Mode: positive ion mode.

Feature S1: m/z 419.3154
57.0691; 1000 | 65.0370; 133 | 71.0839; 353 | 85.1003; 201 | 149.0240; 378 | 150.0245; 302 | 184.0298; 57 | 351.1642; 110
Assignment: Fragment formulas: 149.0240 C8H5O3+, 85.1003 C6H13+, 57.0691 C4H9+. Level 2: Diisononyl phthalate | C26H42O4 | [M+H]+ | CC(C)CCCCCCOC(=O)c1ccccc1C(=O)OCCCCCCC(C)C Isomers are not excluded. Belongs to Benzenoids / Benzene and substituted derivatives. tR 730 s.

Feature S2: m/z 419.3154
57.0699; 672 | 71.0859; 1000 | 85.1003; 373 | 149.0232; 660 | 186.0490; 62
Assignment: Fragment formulas: 71.0859 C5H11+, 57.0699 C4H9+. Precursor ion composition C26H43O4+; no structure assigned. tR 731 s.

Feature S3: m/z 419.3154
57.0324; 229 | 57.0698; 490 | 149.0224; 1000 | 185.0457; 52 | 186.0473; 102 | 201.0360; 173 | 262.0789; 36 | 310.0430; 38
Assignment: Ion C26H43O4+, likely [M+H]+ of C26H42O4; structure open. Class: Benzene and substituted derivatives. Confidence 0.95. tR 747 s.
Possible structures for C26H42O4 [M+H]+ (probability): 29% Diisononyl phthalate, CC(C)CCCCCCOC(=O)c1ccccc1C(=O)OCCCCCCC(C)C | 6% 2-(16-methylheptadecoxycarbonyl)benzoic acid, CC(C)CCCCCCCCCCCCCCCOC(=O)c1ccccc1C(=O)O | 5% Octyl decyl phthalate, CCCCCCCCCCOC(=O)c1ccccc1C(=O)OCCCCCCCC | 5% Dinonyl phthalate, CCCCCCCCCOC(=O)c1ccccc1C(=O)OCCCCCCCCC | 55% something else

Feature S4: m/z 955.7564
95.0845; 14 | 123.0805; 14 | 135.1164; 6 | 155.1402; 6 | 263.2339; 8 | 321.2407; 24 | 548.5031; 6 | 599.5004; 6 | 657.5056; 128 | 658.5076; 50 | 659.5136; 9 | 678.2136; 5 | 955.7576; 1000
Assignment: Fragments: 263.2339 C16H32NaO+, 135.1164 C10H15+, 123.0805 C8H11O+, 95.0845 C7H11+. Ion C57H104NaO9+, likely [M+Na]+ of C57H104O9; structure open. Class: Glycerolipids. Confidence 0.95. tR 756 s.

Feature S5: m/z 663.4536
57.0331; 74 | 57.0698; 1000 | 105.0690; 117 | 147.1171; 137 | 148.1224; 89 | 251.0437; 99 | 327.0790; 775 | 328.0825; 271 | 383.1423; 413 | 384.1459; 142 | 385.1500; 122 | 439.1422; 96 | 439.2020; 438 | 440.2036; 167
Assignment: Ion C42H64O4P+, likely [M+H]+ of C42H63O4P; structure open. Class: Organic phosphoric acids and derivatives. Confidence 0.94. tR 721 s.
Possible structures for C42H63O4P [M+H]+ (probability): 46% Tris(2,4-di-tert-butylphenyl)phosphate, CC(C)(C)c1ccc(OP(=O)(Oc2ccc(C(C)(C)C)cc2C(C)(C)C)Oc2ccc(C(C)(C)C)cc2C(C)(C)C)c(C(C)(C)C)c1 | 5% tris[2-(2,4,4-trimethylpentan-2-yl)phenyl] phosphate, CC(C)(C)CC(C)(C)c1ccccc1OP(=O)(Oc1ccccc1C(C)(C)CC(C)(C)C)Oc1ccccc1C(C)(C)CC(C)(C)C | 49% something else

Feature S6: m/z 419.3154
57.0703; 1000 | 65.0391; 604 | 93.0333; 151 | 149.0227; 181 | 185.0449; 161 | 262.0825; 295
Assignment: Ion C26H43O4+, likely [M+H]+ of C26H42O4; structure open. Class: Benzene and substituted derivatives. Confidence 0.97. tR 729 s.
Possible structures for C26H42O4 [M+H]+ (probability): 20% Diisononyl phthalate, CC(C)CCCCCCOC(=O)c1ccccc1C(=O)OCCCCCCC(C)C | 9% Octyl decyl phthalate, CCCCCCCCCCOC(=O)c1ccccc1C(=O)OCCCCCCCC | 9% Bis(3,5,5-trimethylhexyl) phthalate, CC(CCOC(=O)c1ccccc1C(=O)OCCC(C)CC(C)(C)C)CC(C)(C)C | 5% CC(C)CCCCCCCOC(=O)c1ccccc1C(=O)OCCCCCC(C)C | 4% Dinonyl phthalate, CCCCCCCCCOC(=O)c1ccccc1C(=O)OCCCCCCCCC | 53% something else

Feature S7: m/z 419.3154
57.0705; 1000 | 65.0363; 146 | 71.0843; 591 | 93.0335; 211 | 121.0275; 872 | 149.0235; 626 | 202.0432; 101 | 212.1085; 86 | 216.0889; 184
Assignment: Putatively Diisononyl phthalate (C26H42O4, [M+H]+): CC(C)CCCCCCOC(=O)c1ccccc1C(=O)OCCCCCCC(C)C Regioisomers cannot be ruled out by MS2. Compound class: Benzenoids / Benzene and substituted derivatives. tR 749 s.

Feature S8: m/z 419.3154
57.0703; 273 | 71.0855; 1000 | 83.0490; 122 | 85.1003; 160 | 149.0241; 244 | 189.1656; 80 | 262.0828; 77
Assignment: Peaks explained: 149.0241 C8H5O3+, 85.1003 C6H13+, 83.0490 C5H7O+, 71.0855 C5H11+, 57.0703 C4H9+. Level 4: C26H42O4 | [M+H]+. tR 728 s.

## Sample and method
Source: Tunicata
Acquired on: 6545 Q-TOF LC/MS
Preparation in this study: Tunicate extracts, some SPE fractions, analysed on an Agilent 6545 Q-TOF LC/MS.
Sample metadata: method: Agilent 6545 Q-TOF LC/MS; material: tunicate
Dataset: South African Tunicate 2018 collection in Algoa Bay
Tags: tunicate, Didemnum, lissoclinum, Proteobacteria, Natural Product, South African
